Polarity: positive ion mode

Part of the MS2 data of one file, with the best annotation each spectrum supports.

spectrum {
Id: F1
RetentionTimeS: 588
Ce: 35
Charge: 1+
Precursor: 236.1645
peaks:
97.9912	6.0
100.1120	8.1 C6H14N+
142.0174	5.0
170.0488	6.6
174.1039	24.6
175.1068	9.0
179.1067	12.3 C11H15O2+
190.0497	7.2
190.0860	3.7
191.0015	4.4
208.0966	3.6
209.0119	5.7
213.0337	3.7
213.9226	4.5
218.0446	5.2
218.0810	10.9
218.1173	3.2
218.1539	100.0 C14H20NO+
218.9956	3.4
219.0650	4.4
219.1016	4.5
219.1382	5.6 C14H19O2+
219.1575	7.3
236.1645	4.5 C14H22NO2+ (precursor)
}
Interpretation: The ion is C14H22NO2+. Estimated probability 0.92.
Candidates for C14H21NO2 [M+H]+, with the chance of each: 0.45 N,O-Didesmethyltramadol, CNCC1CCCCC1(O)c1cccc(O)c1 | 0.55 something else

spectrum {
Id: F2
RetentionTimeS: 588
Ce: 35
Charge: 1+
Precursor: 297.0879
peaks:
200.0351	100.0 C6H11NNaO3S+
201.0388	3.8
}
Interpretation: C11H18N2NaO4S+; most likely C11H18N2O4S as [M+Na]+. No structure assigned. Class: Carboxylic acids and derivatives. Estimated probability 0.98.
Candidates for C11H18N2O4S [M+Na]+, with the chance of each: 0.22 CSCCC(NC=O)C(=O)N1CCCC1C(=O)O (in silico) | 0.78 something else

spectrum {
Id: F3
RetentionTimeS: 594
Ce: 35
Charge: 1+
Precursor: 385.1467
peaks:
209.0801	3.3
209.1148	100.0 C10H18NaO3+
210.0756	4.0
210.1193	5.9
287.0258	3.0
306.1335	8.0
341.1803	15.3
344.9944	3.4
367.1359	4.7 C16H24NaO8+
}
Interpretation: C16H26NaO9+; most likely C16H26O9 as [M+Na]+. No structure assigned. Estimated probability 0.94.

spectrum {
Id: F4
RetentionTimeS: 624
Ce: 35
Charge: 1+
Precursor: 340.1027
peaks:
164.0706	100.0 C9H10NO2+
165.0740	6.2
}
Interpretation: C15H18NO8+; most likely C15H17NO8 as [M+H]+. No structure assigned. Estimated probability 0.93.
Candidates for C15H17NO8 [M+H]+, with the chance of each: 0.29 O=C1CCc2cc(OC3OC(C(=O)O)C(O)C(O)C3O)ccc2N1 | 0.04 C=CC(=O)Nc1ccc(OC2OC(C(=O)O)C(O)C(O)C2O)cc1 | 0.04 5-Hydroxy-6-methoxyindole glucuronide, COc1cc2[nH]ccc2cc1OC1OC(C(=O)O)C(O)C(O)C1O | 0.63 something else

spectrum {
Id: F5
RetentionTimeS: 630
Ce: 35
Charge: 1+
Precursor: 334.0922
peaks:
130.0652	100.0 C9H8N+
131.0683	7.4
152.0786	4.0
158.1174	8.7
159.0416	3.8
172.0756	4.5 C11H10NO+
173.0631	4.5
174.0550	5.2 C10H8NO2+
175.0581	4.9
176.0708	18.6 C10H10NO2+
200.0706	10.0 C12H10NO2+
242.0812	6.1 C14H12NO3+
252.0177	4.6
256.1151	7.2
270.0762	9.5 C15H12NO4+
272.0447	13.5
274.0399	4.2
275.1103	17.2
287.1464	5.6
288.0865	22.7 C15H14NO5+
291.1019	11.4
292.9898	9.5
293.0069	10.8
306.0973	70.0 C15H16NO6+
307.1008	8.3
309.1124	30.8
310.8488	5.9
311.0001	11.6
311.0920	7.8
311.8284	10.6
311.8556	7.8
316.0823	17.9 C16H14NO6+
316.1206	6.5
317.0630	3.6
317.1148	4.5
317.1512	5.9
}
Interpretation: The ion is C16H16NO7+. Estimated probability 0.98.

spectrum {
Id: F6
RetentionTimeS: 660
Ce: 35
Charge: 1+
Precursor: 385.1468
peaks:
168.1018	3.5
209.0784	24.2 C9H14NaO4+
209.1146	100.0 C10H18NaO3+
210.1185	7.3
254.0592	9.1
306.1330	4.8
325.0952	3.1
338.1497	5.7
339.1527	3.3
367.1003	3.1
367.1359	6.8 C16H24NaO8+
}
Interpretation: C16H26NaO9+; most likely C16H26O9 as [M+Na]+. No structure assigned. Estimated probability 0.93.

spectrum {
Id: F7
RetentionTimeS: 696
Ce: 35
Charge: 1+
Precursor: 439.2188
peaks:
150.0774	6.5 C5H12NO4+
256.1291	100.0 C11H18N3O4+
257.1327	7.0
263.0890	20.5
263.1253	8.4
263.1391	8.5 C14H19N2O3+
264.1232	4.1 C14H18NO4+
265.1547	8.8 C14H21N2O3+
274.1397	42.5 C11H20N3O5+
342.0757	7.0
421.0891	4.8
421.2095	4.1 C20H29N4O6+
422.1381	5.5
}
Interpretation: C20H31N4O7+; most likely C20H30N4O7 as [M+H]+. No structure assigned. Estimated probability 0.91.

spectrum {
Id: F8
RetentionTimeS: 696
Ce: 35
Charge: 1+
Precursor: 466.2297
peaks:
202.0822	36.9 C7H12N3O4+
265.1546	12.6 C14H21N2O3+
273.1560	5.1 C11H21N4O4+
290.1022	3.0
290.1387	4.8 C16H20NO4+
291.0845	4.1 C15H15O6+
291.1565	7.7
301.1505	100.0 C12H21N4O5+
302.1540	7.7
386.0917	4.8
405.9935	4.0
448.2187	11.7 C21H30N5O6+
449.2001	5.7 C21H29N4O7+
}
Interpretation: C21H32N5O7+; most likely C21H31N5O7 as [M+H]+. No structure assigned. Estimated probability 0.96.

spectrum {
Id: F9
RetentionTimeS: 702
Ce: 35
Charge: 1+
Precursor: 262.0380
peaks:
182.0811	100.0 C9H12NO3+
183.0845	5.9
}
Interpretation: C9H12NO6S+; most likely C9H11NO6S as [M+H]+. No structure assigned. Estimated probability 0.96.
Candidates for C9H11NO6S [M+H]+, with the chance of each: 0.44 (4-acetamido-2-methoxyphenyl) hydrogen sulfate, COc1cc(NC(C)=O)ccc1OS(=O)(=O)O | 0.08 COc1ccc(NC(C)=O)cc1OS(=O)(=O)O (in silico) | 0.48 something else

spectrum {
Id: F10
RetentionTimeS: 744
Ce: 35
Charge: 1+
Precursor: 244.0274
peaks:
164.0705	100.0 C9H10NO2+
165.0739	7.5
}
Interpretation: C9H10NO5S+; most likely C9H9NO5S as [M+H]+. No structure assigned. Estimated probability 0.99.
Candidates for C9H9NO5S [M+H]+, with the chance of each: 0.16 O=C1CCc2cc(OS(=O)(=O)O)ccc2N1 (in silico) | 0.84 something else

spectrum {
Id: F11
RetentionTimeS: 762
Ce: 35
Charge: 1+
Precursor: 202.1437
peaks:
100.0757	100.0 C5H10NO+
101.0791	3.5
160.9644	11.4
}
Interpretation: C10H20NO3+; most likely C10H19NO3 as [M+H]+. No structure assigned. Estimated probability 0.95.

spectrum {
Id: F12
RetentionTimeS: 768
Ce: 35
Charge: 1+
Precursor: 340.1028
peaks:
164.0707	100.0 C9H10NO2+
165.0740	6.6
281.1021	3.9
317.0059	11.8
}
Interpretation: C15H18NO8+; most likely C15H17NO8 as [M+H]+. No structure assigned. Estimated probability 0.93.

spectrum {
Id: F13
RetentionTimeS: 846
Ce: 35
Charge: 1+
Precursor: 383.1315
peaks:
133.0859	3.0
175.0965	3.1
207.0654	9.7 C11H11O4+
207.0992	100.0 C10H16NaO3+
208.1032	6.3
284.8698	7.2
359.8873	8.1
365.1211	5.3 C16H22NaO8+
}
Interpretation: C16H24NaO9+; most likely C16H24O9 as [M+Na]+. No structure assigned. Estimated probability 0.95.
Candidates for C16H24O9 [M+Na]+, with the chance of each: 0.11 CC(=CC1C(C(=O)OC2OC(C(=O)O)C(O)C(O)C2O)C1(C)C)CO | 0.89 something else

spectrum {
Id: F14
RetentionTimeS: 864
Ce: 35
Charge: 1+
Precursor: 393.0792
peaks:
180.0766	4.2
198.0872	3.8
217.0470	100.0 C10H10NaO4+
217.0833	3.4
218.0509	6.6
263.1139	3.8
375.0685	3.8
}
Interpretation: C16H18NaO10+; most likely C16H18O10 as [M+Na]+. No structure assigned. Estimated probability 0.94.
Candidates for C16H18O10 [M+Na]+, with the chance of each: 0.49 CCOC(=O)c1ccccc1C(=O)OC1OC(C(=O)O)C(O)C(O)C1O | 0.51 something else

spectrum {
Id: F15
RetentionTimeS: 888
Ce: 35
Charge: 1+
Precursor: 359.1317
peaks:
119.0856	3.5
137.0959	7.7 C9H13O+
155.1069	4.0
165.0910	14.0 C10H13O2+
183.0650	6.4 C9H11O4+
183.0993	100.0 C8H16NaO3+
184.0368	7.5
184.1030	7.2
184.1332	8.5
199.0211	15.3 C6H8NaO6+
201.1121	9.3 C10H17O4+
201.1234	13.9 C12H18NaO+
229.1182	19.4
261.0648	6.3
279.0516	23.1
280.0009	5.2
295.1520	7.0
298.0115	5.5
300.0405	5.4
315.1484	6.4
318.0516	11.2
323.1118	6.4
337.0266	10.1
340.1758	5.2
340.2122	9.7
341.0716	4.4
341.1213	34.9 C14H22NaO8+
341.1778	6.2
342.0762	4.7
342.1363	5.9
342.1728	6.8
}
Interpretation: C14H24NaO9+; most likely C14H24O9 as [M+Na]+. No structure assigned. Estimated probability 0.97.

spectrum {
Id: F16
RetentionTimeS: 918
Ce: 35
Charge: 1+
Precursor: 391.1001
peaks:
133.0260	4.6 C6H6NaO2+
215.0679	100.0 C11H12NaO3+
216.0715	7.4
}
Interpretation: C17H20NaO9+; most likely C17H20O9 as [M+Na]+. No structure assigned. Estimated probability 0.91.

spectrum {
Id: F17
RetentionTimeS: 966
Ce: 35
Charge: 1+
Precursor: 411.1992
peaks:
235.0961	7.1 C11H16NaO4+
235.1318	5.8
235.1669	100.0 C13H24NaO2+
236.1704	8.5
393.1545	6.7
}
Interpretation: C19H32NaO8+; most likely C19H32O8 as [M+Na]+. No structure assigned. Estimated probability 0.95.

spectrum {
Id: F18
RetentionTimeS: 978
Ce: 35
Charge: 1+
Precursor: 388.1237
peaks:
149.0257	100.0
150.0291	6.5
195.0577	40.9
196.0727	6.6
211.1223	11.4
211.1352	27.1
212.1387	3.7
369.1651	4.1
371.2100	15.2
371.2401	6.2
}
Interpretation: The ion is C16H22NO10+. Another ion of the same compound would help confirm this. Estimated probability 0.90.
